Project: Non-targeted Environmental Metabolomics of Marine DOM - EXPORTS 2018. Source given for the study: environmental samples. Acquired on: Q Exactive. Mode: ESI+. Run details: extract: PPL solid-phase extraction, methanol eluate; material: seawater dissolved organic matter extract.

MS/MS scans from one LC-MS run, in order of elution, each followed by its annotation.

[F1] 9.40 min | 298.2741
81.0701;89 C6H9+ | 83.0857;91 C6H11+ | 85.1013;24 C6H13+ | 93.0699;23 C7H9+ | 95.0856;100 C7H11+ | 97.1012;86 C7H13+ | 107.0855;25 C8H11+ loss of C10H25NO2 | 109.1012;61 C8H13+ loss of C10H23NO2 | 111.1169;43 C8H15+ loss of C10H21NO2 | 119.0855;26 C9H11+ loss of C9H25NO2 | 121.1011;27 C9H13+ loss of C9H23NO2 | 123.1168;40 C9H15+ loss of C9H21NO2 | 133.1012;42 C10H13+ loss of C8H23NO2 | 141.1273;27 C9H17O+ loss of C9H19NO | 147.1168;38 C11H15+ loss of C7H21NO2 | 155.1431;35 C10H19O+ loss of C8H17NO | 161.1326;33 C12H17+ loss of C6H19NO2 | 175.1481;23 | 245.2265;68 C18H29+ loss of 2 H2O + NH3 | 263.2370;64 C18H31O+ loss of H2O + NH3 | 281.2474;30 C18H33O2+ loss of NH3 | 298.2740;47 precursor
Call: Composition C18H36NO2+; not identified further. Class: Fatty Acyls.

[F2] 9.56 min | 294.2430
79.0546;10 C6H7+ | 81.0701;20 C6H9+ | 85.0649;16 C5H9O+ | 91.0543;10 C7H7+ | 93.0700;15 C7H9+ | 95.0856;18 C7H11+ loss of C11H21NO2 | 107.0857;16 C8H11+ loss of C10H21NO2 | 109.1012;12 C8H13+ loss of C10H19NO2 | 119.0856;15 C9H11+ loss of C9H21NO2 | 121.1012;12 C9H13+ loss of C9H19NO2 | 133.1012;11 C10H13+ loss of C8H19NO2 | 137.0962;12 C9H13O+ loss of C9H19NO | 147.1167;12 C11H15+ loss of C7H17NO2 | 159.1168;10 C12H15+ loss of C6H17NO2 | 165.1274;26 C11H17O+ loss of C7H15NO | 175.1477;11 C13H19+ loss of C5H13NO2 | 193.1588;12 C13H21O+ loss of C5H11NO | 241.1955;11 C18H25+ loss of 2 H2O + NH3 | 249.2218;14 C17H29O+ loss of CH3NO | 259.2053;15 C18H27O+ loss of H2O + NH3 | 277.2161;100 C18H29O2+ loss of NH3 | 294.2426;39 precursor
Call: Composition C18H32NO2+; not identified further.

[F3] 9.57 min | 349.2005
81.0700;16 C6H9+ | 95.0856;20 C7H11+ | 107.0857;16 C8H11+ | 109.0649;13 C7H9O+ | 109.1011;17 C8H13+ | 119.0853;16 C9H11+ | 121.1010;17 C9H13+ | 123.0804;15 | 123.1167;26 C9H15+ | 133.1007;14 C10H13+ | 151.1118;46 C10H15O+ loss of C10H14O4 | 157.1009;13 C12H13+ loss of C8H16O5 | 161.0965;14 C11H13O+ loss of C9H16O4 | 171.1169;12 C13H15+ loss of C7H14O5 | 271.1695;18 C18H23O2+ loss of C2H6O3 | 285.1852;16 C19H25O2+ loss of CH2O2 + H2O | 289.1795;16 C18H25O3+ loss of C2H4O2 | 303.1954;16 C19H27O3+ loss of CH2O2 | 313.1802;12 C20H25O3+ loss of 2 H2O | 317.1748;16 C19H25O4+ loss of CH4O | 331.1902;25 C20H27O4+ loss of H2O | 349.2031;100 precursor
Call: Composition C20H29O5+; not identified further.

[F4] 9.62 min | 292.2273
81.0700;28 C6H9+ | 93.0700;44 C7H9+ loss of C11H21NO2 | 95.0491;23 C6H7O+ loss of C12H23NO | 95.0856;32 C7H11+ loss of C11H19NO2 | 99.0804;42 C6H11O+ loss of C12H19NO | 107.0856;23 C8H11+ loss of C10H19NO2 | 109.1010;19 C8H13+ loss of C10H17NO2 | 119.0855;28 C9H11+ loss of C9H19NO2 | 131.0853;19 C10H11+ loss of C8H19NO2 | 133.1011;26 C10H13+ loss of C8H17NO2 | 149.0963;45 C10H13O+ loss of C8H17NO | 149.1323;31 C11H17+ loss of C7H13NO2 | 151.1117;49 C10H15O+ loss of C8H15NO | 159.1170;46 C12H15+ loss of C6H15NO2 | 161.0961;41 C11H13O+ loss of C7H17NO | 177.1274;100 C12H17O+ loss of C6H13NO | 179.1431;35 C12H19O+ loss of C6H11NO | 199.1118;31 | 247.2057;20 C17H27O+ loss of CH3NO | 257.1897;37 C18H25O+ loss of H2O + NH3 | 275.2003;92 C18H27O2+ loss of NH3 | 292.2276;30 precursor
Call: Best ion formula, uncertain: C18H30NO2+.

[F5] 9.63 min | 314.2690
81.0701;42 C6H9+ | 83.0857;16 C6H11+ | 93.0699;15 C7H9+ | 95.0855;65 C7H11+ | 109.1012;56 C8H13+ | 121.1012;47 C9H13+ loss of C9H23NO3 | 123.1168;20 C9H15+ loss of C9H21NO3 | 135.1168;16 C10H15+ loss of C8H21NO3 | 139.0754;14 C8H11O2+ loss of C10H25NO | 139.1117;22 C9H15O+ loss of C9H21NO2 | 141.0910;24 C8H13O2+ loss of C10H23NO | 141.1274;73 C9H17O+ loss of C9H19NO2 | 156.1384;32 C9H18NO+ loss of C9H18O2 | 158.1177;100 C8H16NO2+ loss of C10H20O | 159.1017;58 C8H15O3+ loss of C10H21N | 172.1332;14 C9H18NO2+ loss of C9H18O | 173.1175;17 C9H17O3+ loss of C9H19N | 183.1380;23 C11H19O2+ loss of C7H17NO | 233.2265;24 C17H29+ loss of CH7NO3 | 261.2213;25 C18H29O+ loss of 2 H2O + NH3 | 279.2319;57 C18H31O2+ loss of H2O + NH3 | 296.2585;51 C18H34NO2+ loss of H2O
Call: Composition C18H36NO3+; not identified further.

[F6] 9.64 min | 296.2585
79.0544;27 C6H7+ | 81.0700;80 C6H9+ | 83.0856;46 C6H11+ | 93.0699;46 C7H9+ | 95.0855;75 C7H11+ | 97.1012;21 C7H13+ loss of C11H21NO2 | 107.0855;49 C8H11+ loss of C10H23NO2 | 109.1012;49 C8H13+ loss of C10H21NO2 | 121.1012;100 C9H13+ loss of C9H21NO2 | 123.1168;25 C9H15+ loss of C9H19NO2 | 135.1167;64 C10H15+ loss of C8H19NO2 | 137.1324;21 C10H17+ loss of C8H17NO2 | 139.0753;15 C8H11O2+ loss of C10H23N | 141.1273;46 C9H17O+ loss of C9H17NO | 149.1324;38 C11H17+ loss of C7H17NO2 | 167.1430;30 C11H19O+ loss of C7H15NO | 183.1380;16 C11H19O2+ loss of C7H15N | 233.2265;82 C17H29+ loss of CH5NO2 | 243.2108;35 C18H27+ loss of 2 H2O + NH3 | 261.2224;48 C18H29O+ loss of H2O + NH3 | 279.2315;62 C18H31O2+ loss of NH3 | 296.2599;43 precursor
Call: Composition C18H34NO2+; not identified further.

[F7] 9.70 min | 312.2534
81.0701;7 C6H9+ | 83.0857;6 C6H11+ | 93.0699;5 C7H9+ | 95.0492;6 C6H7O+ | 95.0856;10 C7H11+ | 105.0699;5 C8H9+ | 107.0856;7 C8H11+ | 109.1013;8 C8H13+ | 119.0856;5 C9H11+ loss of C9H23NO3 | 121.1013;6 C9H13+ loss of C9H21NO3 | 127.1118;22 C8H15O+ loss of C10H19NO2 | 133.1013;9 C10H13+ loss of C8H21NO3 | 147.1168;8 C11H15+ loss of C7H19NO3 | 151.1118;10 C10H15O+ loss of C8H19NO2 | 165.1275;6 C11H17O+ loss of C7H17NO2 | 179.1431;89 C12H19O+ loss of C6H15NO2 | 231.2108;6 C17H27+ loss of CH7NO3 | 249.2215;8 C17H29O+ loss of CH5NO2 | 259.2057;6 C18H27O+ loss of 2 H2O + NH3 | 277.2164;100 C18H29O2+ loss of H2O + NH3 | 294.2429;47 C18H32NO2+ loss of H2O | 295.2268;43 C18H31O3+ loss of NH3
Call: Composition C18H34NO3+; not identified further. Class: Hydroxy acids and derivatives.

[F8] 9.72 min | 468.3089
86.0965;15 C5H12N+ | 101.0597;3 | 104.1070;82 C5H14NO+ | 109.1011;2 | 124.9998;6 C2H6O4P+ | 184.0734;100 C5H15NO4P+ | 285.2431;4 C17H33O3+ loss of C5H14NO4P | 450.2983;9 C22H45NO6P+ loss of H2O | 468.3087;21 precursor
Call: Level 3: LPC 14:0 | C22H46NO7P | [M+H]+.

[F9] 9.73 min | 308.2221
81.0702;7 C6H9+ | 93.0699;4 C7H9+ | 95.0855;8 C7H11+ | 97.0650;4 C6H9O+ | 98.9842;8 | 107.0854;6 C8H11+ | 109.0648;4 C7H9O+ loss of C11H21NO2 | 109.1012;6 C8H13+ loss of C10H17NO3 | 121.1012;4 C9H13+ loss of C9H17NO3 | 133.1011;4 C10H13+ loss of C8H17NO3 | 135.0805;4 C9H11O+ loss of C9H19NO2 | 137.0598;5 C8H9O2+ loss of C10H21NO | 137.0959;4 C9H13O+ loss of C9H17NO2 | 165.0911;4 C10H13O2+ loss of C8H17NO | 170.1180;4 C9H16NO2+ loss of C9H14O | 193.1223;29 C12H17O2+ loss of C6H13NO | 210.1496;4 C12H20NO2+ loss of C6H10O | 245.1903;9 C17H25O+ loss of CH5NO2 | 273.1847;12 C18H25O2+ loss of H2O + NH3 | 290.2117;7 C18H28NO2+ loss of H2O | 291.1952;30 C18H27O3+ loss of NH3 | 308.2218;100 precursor
Call: Composition C18H30NO3+; not identified further.

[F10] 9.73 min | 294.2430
79.0544;16 C6H7+ | 81.0701;31 C6H9+ | 85.0649;20 C5H9O+ | 93.0700;34 C7H9+ | 95.0856;29 C7H11+ loss of C11H21NO2 | 105.0700;19 C8H9+ loss of C10H23NO2 | 107.0857;27 C8H11+ loss of C10H21NO2 | 109.1013;18 C8H13+ loss of C10H19NO2 | 119.0856;21 C9H11+ loss of C9H21NO2 | 121.1013;29 C9H13+ loss of C9H19NO2 | 133.1012;31 C10H13+ loss of C8H19NO2 | 135.1169;35 C10H15+ loss of C8H17NO2 | 147.1168;23 C11H15+ loss of C7H17NO2 | 149.1328;17 C11H17+ loss of C7H15NO2 | 159.1170;16 C12H15+ loss of C6H17NO2 | 161.1328;21 C12H17+ loss of C6H15NO2 | 165.1275;16 C11H17O+ loss of C7H15NO | 175.1481;20 C13H19+ loss of C5H13NO2 | 241.1951;18 C18H25+ loss of 2 H2O + NH3 | 259.2057;25 C18H27O+ loss of H2O + NH3 | 277.2164;98 C18H29O2+ loss of NH3 | 294.2411;100 precursor
Call: Composition C18H32NO2+; not identified further.

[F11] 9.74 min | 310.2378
79.0544;21 C6H7+ | 81.0701;18 C6H9+ | 85.1013;19 C6H13+ | 93.0700;19 C7H9+ | 95.0856;18 C7H11+ | 107.0855;18 C8H11+ | 109.1012;15 C8H13+ | 111.0441;32 C6H7O2+ loss of C12H25NO | 113.0961;20 C7H13O+ loss of C11H19NO2 | 121.1012;14 C9H13+ loss of C9H19NO3 | 133.1012;15 C10H13+ loss of C8H19NO3 | 135.1168;13 C10H15+ loss of C8H17NO3 | 153.1274;15 C10H17O+ loss of C8H15NO2 | 163.1118;27 C11H15O+ loss of C7H17NO2 | 165.1275;17 C11H17O+ loss of C7H15NO2 | 191.1430;12 C13H19O+ loss of C5H13NO2 | 229.1953;22 C17H25+ loss of CH7NO3 | 233.1900;14 C16H25O+ loss of C2H7NO2 | 247.2059;62 C17H27O+ loss of CH5NO2 | 275.2007;100 C18H27O2+ loss of H2O + NH3 | 292.2272;35 C18H30NO2+ loss of H2O | 293.2111;80 C18H29O3+ loss of NH3
Call: Composition C18H32NO3+; not identified further.

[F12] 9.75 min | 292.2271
81.0700;14 C6H9+ | 93.0699;19 C7H9+ loss of C11H21NO2 | 95.0856;15 C7H11+ loss of C11H19NO2 | 97.0648;50 C6H9O+ loss of C12H21NO | 105.0699;13 C8H9+ loss of C10H21NO2 | 107.0856;19 C8H11+ loss of C10H19NO2 | 119.0856;16 C9H11+ loss of C9H19NO2 | 131.0854;13 C10H11+ loss of C8H19NO2 | 133.1012;15 C10H13+ loss of C8H17NO2 | 135.0804;15 C9H11O+ loss of C9H19NO | 145.1012;18 C11H13+ loss of C7H17NO2 | 147.1168;14 C11H15+ loss of C7H15NO2 | 149.0960;24 C10H13O+ loss of C8H17NO | 159.1169;13 C12H15+ loss of C6H15NO2 | 163.1118;17 C11H15O+ loss of C7H15NO | 170.1176;16 C9H16NO2+ loss of C9H14 | 173.1325;16 C13H17+ loss of C5H13NO2 | 233.1899;14 C16H25O+ loss of C2H5NO | 247.2058;25 C17H27O+ loss of CH3NO | 257.1903;20 C18H25O+ loss of H2O + NH3 | 275.2007;100 C18H27O2+ loss of NH3 | 292.2274;20 precursor
Call: Composition C18H30NO2+; not identified further.

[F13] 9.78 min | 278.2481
79.0544;24 C6H7+ loss of C12H25NO | 81.0700;69 C6H9+ loss of C12H23NO | 93.0700;28 C7H9+ loss of C11H23NO | 95.0856;74 C7H11+ loss of C11H21NO | 97.0648;56 C6H9O+ loss of C12H23N | 107.0856;35 C8H11+ loss of C10H21NO | 109.1013;37 C8H13+ loss of C10H19NO | 115.0753;55 | 121.1012;49 C9H13+ loss of C9H19NO | 123.1168;19 C9H15+ loss of C9H17NO | 125.0597;22 | 131.0857;16 C10H11+ loss of C8H21NO | 135.1167;28 C10H15+ loss of C8H17NO | 145.1013;18 C11H13+ loss of C7H19NO | 149.1325;23 C11H17+ loss of C7H15NO | 159.1168;16 | 163.1480;27 C12H19+ loss of C6H13NO | 173.1328;19 | 177.1638;31 C13H21+ loss of C5H11NO | 243.2108;57 C18H27+ loss of H2O + NH3 | 261.2215;70 C18H29O+ loss of NH3 | 278.2478;100 precursor
Call: Composition C18H32NO+; not identified further.

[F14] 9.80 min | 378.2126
79.0544;19 C6H7+ | 81.0701;24 C6H9+ | 83.0493;25 C5H7O+ | 85.0649;31 C5H9O+ | 93.0700;18 C7H9+ | 95.0491;23 C6H7O+ | 95.0856;32 C7H11+ | 97.0649;96 C6H9O+ | 99.0441;100 C5H7O2+ | 101.0597;30 C5H9O2+ | 109.0648;22 C7H9O+ | 109.1013;19 C8H13+ | 111.0805;41 C7H11O+ | 113.0597;41 C6H9O2+ | 115.0753;25 C6H11O2+ | 121.1010;18 C9H13+ | 123.0804;32 | 131.0702;20 C6H11O3+ | 141.0910;28 C8H13O2+ | 329.1747;18 | 343.1900;17 | 361.2001;19
Call: Composition C17H32NO8+; not identified further.
Candidates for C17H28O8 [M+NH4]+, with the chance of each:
- C(OCC(COCC1CO1)(COCC1CO1)COCC1CO1)C1CO1: 0.25
- other: 0.75

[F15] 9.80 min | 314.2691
79.0545;12 C6H7+ | 81.0701;44 C6H9+ | 93.0699;19 C7H9+ | 95.0856;48 C7H11+ | 107.0856;22 C8H11+ | 109.1012;24 C8H13+ | 121.1012;39 C9H13+ loss of C9H23NO3 | 123.1168;22 C9H15+ loss of C9H21NO3 | 127.1118;10 C8H15O+ loss of C10H21NO2 | 135.1168;19 C10H15+ loss of C8H21NO3 | 137.1324;12 C10H17+ loss of C8H19NO3 | 139.1118;12 C9H15O+ loss of C9H21NO2 | 141.1273;16 C9H17O+ loss of C9H19NO2 | 145.1012;10 C11H13+ loss of C7H23NO3 | 149.0964;11 C10H13O+ loss of C8H23NO2 | 155.1431;23 C10H19O+ loss of C8H17NO2 | 243.2111;22 C18H27+ loss of H9NO3 | 261.2213;56 C18H29O+ loss of 2 H2O + NH3 | 269.2666;17 | 278.2478;13 C18H32NO+ loss of 2 H2O | 279.2318;100 C18H31O2+ loss of H2O + NH3 | 296.2586;45 C18H34NO2+ loss of H2O
Call: Composition C18H36NO3+; not identified further.

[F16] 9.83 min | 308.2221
81.0701;9 C6H9+ | 83.0856;9 C6H11+ | 93.0699;17 C7H9+ | 95.0855;29 C7H11+ | 97.0649;9 C6H9O+ | 99.0804;15 C6H11O+ | 107.0857;14 C8H11+ | 111.0805;17 C7H11O+ loss of C11H19NO2 | 128.1070;11 C7H14NO+ loss of C11H16O2 | 139.0754;27 C8H11O2+ loss of C10H19NO | 151.1118;30 C10H15O+ loss of C8H15NO2 | 156.1021;23 C8H14NO2+ loss of C10H16O | 157.0859;9 C8H13O3+ loss of C10H17N | 174.1126;18 C8H16NO3+ loss of C10H14 | 175.1117;17 C12H15O+ loss of C6H15NO2 | 179.1069;25 C11H15O2+ loss of C7H15NO | 193.1223;21 C12H17O2+ loss of C6H13NO | 245.1901;78 C17H25O+ loss of CH5NO2 | 263.2009;9 C17H27O2+ loss of CH3NO | 273.1848;61 C18H25O2+ loss of H2O + NH3 | 291.1954;88 C18H27O3+ loss of NH3 | 308.2229;100 precursor
Call: Composition C18H30NO3+; not identified further.

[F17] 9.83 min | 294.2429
81.0701;22 C6H9+ | 93.0699;18 C7H9+ | 95.0855;18 C7H11+ loss of C11H21NO2 | 105.0698;12 C8H9+ loss of C10H23NO2 | 107.0855;17 C8H11+ loss of C10H21NO2 | 109.1012;10 C8H13+ loss of C10H19NO2 | 119.0856;18 C9H11+ loss of C9H21NO2 | 121.1011;18 C9H13+ loss of C9H19NO2 | 133.1012;16 C10H13+ loss of C8H19NO2 | 135.1167;14 C10H15+ loss of C8H17NO2 | 137.0960;16 C9H13O+ loss of C9H19NO | 141.1274;9 C9H17O+ loss of C9H15NO | 147.1169;14 C11H15+ loss of C7H17NO2 | 161.1326;14 C12H17+ loss of C6H15NO2 | 173.1325;13 | 175.1482;11 C13H19+ loss of C5H13NO2 | 193.1587;26 C13H21O+ loss of C5H11NO | 241.1953;16 C18H25+ loss of 2 H2O + NH3 | 249.2219;14 C17H29O+ loss of CH3NO | 259.2059;30 C18H27O+ loss of H2O + NH3 | 277.2163;100 C18H29O2+ loss of NH3 | 294.2446;23 precursor
Call: Composition C18H32NO2+; not identified further.

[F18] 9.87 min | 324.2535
81.0701;29 C6H9+ | 93.0699;40 C7H9+ | 95.0856;27 C7H11+ | 97.0649;28 C6H9O+ | 99.0805;27 C6H11O+ | 107.0856;19 C8H11+ | 119.0855;23 C9H11+ | 133.1012;26 C10H13+ loss of C9H21NO3 | 135.1168;19 C10H15+ loss of C9H19NO3 | 137.0961;34 C9H13O+ loss of C10H21NO2 | 149.0962;23 C10H13O+ loss of C9H21NO2 | 149.1325;24 C11H17+ loss of C8H17NO3 | 151.1117;36 C10H15O+ loss of C9H19NO2 | 159.1169;44 C12H15+ loss of C7H19NO3 | 161.0961;30 C11H13O+ loss of C8H21NO2 | 163.1116;19 C11H15O+ loss of C8H19NO2 | 173.1326;20 C13H17+ loss of C6H17NO3 | 177.1274;90 C12H17O+ loss of C7H17NO2 | 257.1901;39 C18H25O+ loss of CH9NO2 | 275.2007;100 C18H27O2+ loss of CH7NO | 292.2274;38 C18H30NO2+ loss of CH4O | 307.2269;26 C19H31O3+ loss of NH3
Call: Composition C19H34NO3+; not identified further.

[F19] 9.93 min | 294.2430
81.0700;44 C6H9+ | 85.0649;63 C5H9O+ | 93.0699;38 C7H9+ | 95.0855;38 C7H11+ loss of C11H21NO2 | 99.0804;66 C6H11O+ loss of C12H21NO | 107.0856;31 C8H11+ loss of C10H21NO2 | 119.0855;32 C9H11+ loss of C9H21NO2 | 121.1012;30 C9H13+ loss of C9H19NO2 | 133.1012;36 C10H13+ loss of C8H19NO2 | 135.1167;29 C10H15+ loss of C8H17NO2 | 145.1011;28 C11H13+ loss of C7H19NO2 | 147.1169;27 C11H15+ loss of C7H17NO2 | 151.1117;30 C10H15O+ loss of C8H17NO | 159.1169;41 C12H15+ loss of C6H17NO2 | 161.1326;46 C12H17+ loss of C6H15NO2 | 175.1482;59 C13H19+ loss of C5H13NO2 | 179.1431;27 C12H19O+ loss of C6H13NO | 193.1587;32 C13H21O+ loss of C5H11NO | 241.1953;43 C18H25+ loss of 2 H2O + NH3 | 259.2057;61 C18H27O+ loss of H2O + NH3 | 277.2162;100 C18H29O2+ loss of NH3 | 294.2429;53 precursor
Call: Composition C18H32NO2+; not identified further.

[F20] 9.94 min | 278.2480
79.0544;22 C6H7+ loss of C12H25NO | 81.0701;90 C6H9+ loss of C12H23NO | 83.0857;41 C6H11+ loss of C12H21NO | 93.0700;45 C7H9+ loss of C11H23NO | 95.0856;100 C7H11+ loss of C11H21NO | 97.0649;36 C6H9O+ loss of C12H23N | 97.1013;30 C7H13+ loss of C11H19NO | 107.0856;46 C8H11+ loss of C10H21NO | 109.1013;50 C8H13+ loss of C10H19NO | 115.0755;23 | 121.1012;60 C9H13+ loss of C9H19NO | 123.1169;27 C9H15+ loss of C9H17NO | 135.1169;39 C10H15+ loss of C8H17NO | 149.1325;28 C11H17+ loss of C7H15NO | 163.1482;60 C12H19+ loss of C6H13NO | 173.1327;21 | 177.1638;31 C13H21+ loss of C5H11NO | 181.1587;21 C12H21O+ loss of C6H11N | 198.1853;26 C12H24NO+ loss of C6H8 | 243.2109;57 C18H27+ loss of H2O + NH3 | 261.2215;72 C18H29O+ loss of NH3 | 278.2480;28 precursor
Call: Composition C18H32NO+; not identified further.

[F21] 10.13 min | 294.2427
79.0544;21 C6H7+ | 81.0700;27 C6H9+ | 93.0699;31 C7H9+ | 95.0491;23 C6H7O+ loss of C12H25NO | 95.0855;19 C7H11+ loss of C11H21NO2 | 105.0698;15 C8H9+ loss of C10H23NO2 | 107.0855;41 C8H11+ loss of C10H21NO2 | 109.1011;15 C8H13+ loss of C10H19NO2 | 125.0960;23 C8H13O+ loss of C10H19NO | 133.1011;20 C10H13+ loss of C8H19NO2 | 135.0803;20 C9H11O+ loss of C9H21NO | 135.1167;16 C10H15+ loss of C8H17NO2 | 147.1167;18 C11H15+ loss of C7H17NO2 | 151.1117;37 C10H15O+ loss of C8H17NO | 153.0909;17 C9H13O2+ loss of C9H19N | 161.1324;22 C12H17+ loss of C6H15NO2 | 165.1273;17 C11H17O+ loss of C7H15NO | 170.1175;100 C9H16NO2+ loss of C9H16 | 231.2106;16 C17H27+ loss of CH5NO2 | 259.2056;18 C18H27O+ loss of H2O + NH3 | 277.2162;99 C18H29O2+ loss of NH3 | 294.2429;17 precursor
Call: Composition C18H32NO2+; not identified further.

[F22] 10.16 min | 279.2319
81.0701;86 C6H9+ loss of C12H22O2 | 93.0700;33 C7H9+ loss of C11H22O2 | 95.0856;77 C7H11+ loss of C11H20O2 | 99.0804;78 C6H11O+ loss of C12H20O | 105.0700;29 C8H9+ loss of C10H22O2 | 107.0856;40 C8H11+ loss of C10H20O2 | 109.1012;53 C8H13+ loss of C10H18O2 | 119.0856;31 C9H11+ loss of C9H20O2 | 121.1011;45 C9H13+ loss of C9H18O2 | 135.1169;42 C10H15+ loss of C8H16O2 | 145.1012;47 C11H13+ loss of C7H18O2 | 147.1169;100 C11H15+ loss of C7H16O2 | 149.0234;96 | 159.1170;30 | 163.1118;76 C11H15O+ loss of C7H16O | 165.1275;46 C11H17O+ loss of C7H14O | 191.1060;33 | 219.1384;60 | 219.1741;55 C15H23O+ loss of C3H8O | 247.1694;64 | 261.2214;39 C18H29O+ loss of H2O | 279.2316;100 precursor
Call: Composition C18H31O2+; not identified further.

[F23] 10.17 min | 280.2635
81.0701;87 C6H9+ loss of C12H25NO | 83.0857;45 C6H11+ loss of C12H23NO | 93.0699;27 C7H9+ loss of C11H25NO | 95.0855;100 C7H11+ loss of C11H23NO | 97.1012;36 C7H13+ loss of C11H21NO | 100.0761;17 C5H10NO+ loss of C13H24 | 105.0699;19 C8H9+ loss of C10H25NO | 107.0856;27 C8H11+ loss of C10H23NO | 109.1012;61 C8H13+ loss of C10H21NO | 119.0855;26 C9H11+ loss of C9H23NO | 121.1012;34 C9H13+ loss of C9H21NO | 123.1170;33 C9H15+ loss of C9H19NO | 133.1010;33 C10H13+ loss of C8H21NO | 135.1167;27 C10H15+ loss of C8H19NO | 137.1329;18 C10H17+ loss of C8H17NO | 147.1169;35 C11H15+ loss of C7H19NO | 161.1319;24 | 163.1481;18 C12H19+ loss of C6H15NO | 245.2262;58 C18H29+ loss of H2O + NH3 | 248.1730;17 | 263.2373;56 C18H31O+ loss of NH3 | 280.2612;38 precursor
Call: Composition C18H34NO+; not identified further.

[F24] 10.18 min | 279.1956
81.0700;20 C6H9+ loss of C11H18O3 | 93.0699;11 C7H9+ loss of C10H18O3 | 95.0856;22 C7H11+ loss of C10H16O3 | 107.0856;17 C8H11+ loss of C9H16O3 | 109.1012;17 C8H13+ loss of C9H14O3 | 121.1012;16 C9H13+ loss of C8H14O3 | 135.0804;9 C9H11O+ loss of C8H16O2 | 135.1168;15 C10H15+ loss of C7H12O3 | 145.1013;22 C11H13+ loss of C6H14O3 | 147.1169;10 C11H15+ loss of C6H12O3 | 149.0962;10 C10H13O+ loss of C7H14O2 | 159.1169;13 C12H15+ loss of C5H12O3 | 163.1118;38 C11H15O+ loss of C6H12O2 | 187.1481;10 C14H19+ loss of C3H8O3 | 191.1065;14 C12H15O2+ loss of C5H12O | 201.1637;12 C15H21+ loss of C2H6O3 | 205.1226;12 C13H17O2+ loss of C4H10O | 219.1745;29 C15H23O+ loss of C2H4O2 | 229.1588;13 C16H21O+ loss of CH6O2 | 247.1694;39 C16H23O2+ loss of CH4O | 261.1848;10 C17H25O2+ loss of H2O | 279.1951;100 precursor
Call: Composition C17H27O3+; not identified further.

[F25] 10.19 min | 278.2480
79.0545;26 C6H7+ loss of C12H25NO | 81.0701;96 C6H9+ loss of C12H23NO | 93.0700;48 C7H9+ loss of C11H23NO | 95.0856;100 C7H11+ loss of C11H21NO | 97.0649;65 C6H9O+ loss of C12H23N | 107.0855;38 C8H11+ loss of C10H21NO | 109.1012;51 C8H13+ loss of C10H19NO | 115.0754;56 | 119.0854;19 C9H11+ loss of C9H21NO | 121.1012;51 C9H13+ loss of C9H19NO | 123.1168;28 C9H15+ loss of C9H17NO | 125.0597;19 | 133.1012;20 C10H13+ loss of C8H19NO | 135.1167;39 C10H15+ loss of C8H17NO | 145.1013;21 C11H13+ loss of C7H19NO | 149.1325;28 C11H17+ loss of C7H15NO | 163.1482;24 C12H19+ loss of C6H13NO | 173.1325;26 | 177.1638;27 C13H21+ loss of C5H11NO | 243.2108;55 C18H27+ loss of H2O + NH3 | 261.2215;93 C18H29O+ loss of NH3 | 278.2480;45 precursor
Call: Composition C18H32NO+; not identified further.
